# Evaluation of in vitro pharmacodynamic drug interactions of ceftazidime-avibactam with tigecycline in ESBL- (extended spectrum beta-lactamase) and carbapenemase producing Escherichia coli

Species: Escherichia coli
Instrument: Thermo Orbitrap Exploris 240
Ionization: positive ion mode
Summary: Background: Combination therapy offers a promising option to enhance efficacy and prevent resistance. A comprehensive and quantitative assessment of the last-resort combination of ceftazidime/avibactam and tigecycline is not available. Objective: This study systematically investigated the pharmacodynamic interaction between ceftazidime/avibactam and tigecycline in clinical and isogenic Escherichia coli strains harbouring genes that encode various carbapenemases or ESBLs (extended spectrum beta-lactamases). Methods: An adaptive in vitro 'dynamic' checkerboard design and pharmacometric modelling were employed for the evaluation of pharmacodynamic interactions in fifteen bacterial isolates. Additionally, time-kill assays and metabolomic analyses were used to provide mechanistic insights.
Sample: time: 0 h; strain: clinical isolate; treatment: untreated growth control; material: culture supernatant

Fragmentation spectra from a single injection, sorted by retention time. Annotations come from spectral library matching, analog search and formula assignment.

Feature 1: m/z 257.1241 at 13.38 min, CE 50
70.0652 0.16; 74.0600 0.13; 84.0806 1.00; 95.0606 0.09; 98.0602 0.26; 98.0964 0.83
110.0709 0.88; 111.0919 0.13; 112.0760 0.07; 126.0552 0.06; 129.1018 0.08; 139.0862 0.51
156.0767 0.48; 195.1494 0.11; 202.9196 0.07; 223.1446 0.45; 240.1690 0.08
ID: C10H17N4O4+; most likely C10H16N4O4 as [M+H]+. No structure assigned. Likely class: Carboxylic acids and derivatives. Confidence 0.99.
Ranked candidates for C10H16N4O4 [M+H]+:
- Thr-His, CC(O)C(N)C(=O)NC(Cc1cnc[nH]1)C(=O)O 0.23
- something else 0.77
Fragment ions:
- m/z 70.0652 C4H8N+
- m/z 74.0600 C3H8NO+
- m/z 84.0806 C5H10N+
- m/z 95.0606 C5H7N2+
- m/z 98.0602 C5H8NO+
- m/z 98.0964 C6H12N+
- m/z 110.0709 C5H8N3+
- m/z 111.0919 C6H11N2+
- m/z 126.0552 C6H8NO2+
- m/z 129.1018 C6H13N2O+
- m/z 139.0862 C7H11N2O+
- m/z 156.0767 C6H10N3O2+

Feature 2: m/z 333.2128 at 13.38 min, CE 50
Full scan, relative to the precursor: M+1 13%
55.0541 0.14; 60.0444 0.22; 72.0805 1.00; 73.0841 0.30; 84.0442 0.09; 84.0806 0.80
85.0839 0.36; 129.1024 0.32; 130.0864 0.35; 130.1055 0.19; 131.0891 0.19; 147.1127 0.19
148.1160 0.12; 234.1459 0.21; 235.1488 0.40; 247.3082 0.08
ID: C14H29N4O5+; most likely C14H28N4O5 as [M+H]+. No structure assigned. Confidence 1.00.
Ranked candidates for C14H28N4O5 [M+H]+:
- valylseryllysine, CC(C)C(N)C(=O)NC(CO)C(=O)NC(CCCCN)C(=O)O 0.49
- something else 0.51
Fragment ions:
- m/z 55.0541 C4H7+
- m/z 60.0444 C2H6NO+
- m/z 72.0805 C4H10N+
- m/z 84.0442 C4H6NO+
- m/z 84.0806 C5H10N+
- m/z 129.1024 C6H13N2O+
- m/z 130.0864 C6H12NO2+
- m/z 147.1127 C6H15N2O2+

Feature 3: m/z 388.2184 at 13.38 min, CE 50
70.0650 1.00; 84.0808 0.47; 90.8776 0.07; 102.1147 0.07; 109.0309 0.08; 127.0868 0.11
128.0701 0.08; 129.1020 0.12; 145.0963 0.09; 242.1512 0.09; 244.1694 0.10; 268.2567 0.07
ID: C16H30N5O6+; most likely C16H29N5O6 as [M+H]+. No structure assigned. Likely class: Polypeptides. Confidence 0.95.
Fragment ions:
- m/z 70.0650 C4H8N+
- m/z 84.0808 C5H10N+
- m/z 127.0868 C6H11N2O+
- m/z 128.0701 C6H10NO2+
- m/z 129.1020 C6H13N2O+
- m/z 145.0963 C6H13N2O2+

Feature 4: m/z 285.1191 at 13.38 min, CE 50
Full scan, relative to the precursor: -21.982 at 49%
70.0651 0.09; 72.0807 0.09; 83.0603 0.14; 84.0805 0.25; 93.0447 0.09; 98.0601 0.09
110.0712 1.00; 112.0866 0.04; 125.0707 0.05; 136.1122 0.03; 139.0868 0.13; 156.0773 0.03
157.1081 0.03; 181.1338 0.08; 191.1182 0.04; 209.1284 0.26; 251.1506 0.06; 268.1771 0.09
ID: C11H17N4O5+; most likely C11H16N4O5 as [M+H]+. No structure assigned. Confidence 1.00.
Fragment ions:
- m/z 70.0651 C4H8N+
- m/z 72.0807 C4H10N+
- m/z 83.0603 C4H7N2+
- m/z 84.0805 C5H10N+
- m/z 93.0447 C5H5N2+
- m/z 98.0601 C5H8NO+
- m/z 110.0712 C5H8N3+
- m/z 125.0707 C6H9N2O+
- m/z 139.0868 C7H11N2O+
- m/z 181.1338 C10H17N2O+

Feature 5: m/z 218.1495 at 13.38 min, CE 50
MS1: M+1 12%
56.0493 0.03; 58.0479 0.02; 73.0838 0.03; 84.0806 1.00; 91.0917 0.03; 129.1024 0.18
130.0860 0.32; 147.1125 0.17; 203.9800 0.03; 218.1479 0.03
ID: Ion formula C9H20N3O3+; adduct and structure open. Confidence 1.00.
Fragment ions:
- m/z 84.0806 C5H10N+
- m/z 129.1024 C6H13N2O+ loss of C3H7NO2
- m/z 130.0860 C6H12NO2+ loss of C3H8N2O
- m/z 147.1125 C6H15N2O2+ loss of C3H5NO
- m/z 218.1479 C9H20N3O3+ (precursor)

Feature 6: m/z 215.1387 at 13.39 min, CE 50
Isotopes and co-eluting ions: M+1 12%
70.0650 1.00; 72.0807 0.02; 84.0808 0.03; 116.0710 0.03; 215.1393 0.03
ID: Neutral formula C10H18N2O3 ([M+H]+); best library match H-Pro-Val-OH, SMILES CC(C)C(NC(=O)C1CCCN1)C(=O)O.
Fragment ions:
- m/z 70.0650 C4H8N+ pyrrolinium (proline/pyrrolidine immonium)
- m/z 72.0807 C4H10N+ valine immonium
- m/z 84.0808 C5H10N+
- m/z 116.0710 C5H10NO2+ loss of C5H9NO
- m/z 215.1393 C10H19N2O3+ (precursor)

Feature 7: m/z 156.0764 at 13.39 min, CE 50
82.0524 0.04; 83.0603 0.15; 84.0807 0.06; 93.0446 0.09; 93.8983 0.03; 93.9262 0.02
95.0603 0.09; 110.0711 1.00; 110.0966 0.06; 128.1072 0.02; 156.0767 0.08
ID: histidine, C6H9N3O2, [M+H]+, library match (level 2). SMILES NC(Cc1cnc[nH]1)C(=O)O Co-elutes with 1, which gives this ion as a fragment: possibly formed in the source.
Fragment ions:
- m/z 83.0603 C4H7N2+ loss of C2H3NO2
- m/z 93.0446 C5H5N2+ loss of CH5NO2
- m/z 95.0603 C5H7N2+ loss of CH3NO2
- m/z 110.0711 C5H8N3+ histidine immonium
- m/z 156.0767 C6H10N3O2+ (precursor)

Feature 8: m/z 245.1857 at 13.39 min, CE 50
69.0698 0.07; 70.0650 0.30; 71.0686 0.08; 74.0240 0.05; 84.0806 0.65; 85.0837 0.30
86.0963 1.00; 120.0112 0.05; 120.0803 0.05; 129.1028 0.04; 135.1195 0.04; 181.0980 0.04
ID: C12H25N2O3+; most likely C12H24N2O3 as [M+H]+. No structure assigned. Confidence 0.96.
Fragment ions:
- m/z 69.0698 C5H9+
- m/z 70.0650 C4H8N+
- m/z 74.0240 C2H4NO2+
- m/z 84.0806 C5H10N+
- m/z 86.0963 C5H12N+
- m/z 120.0803 C8H10N+
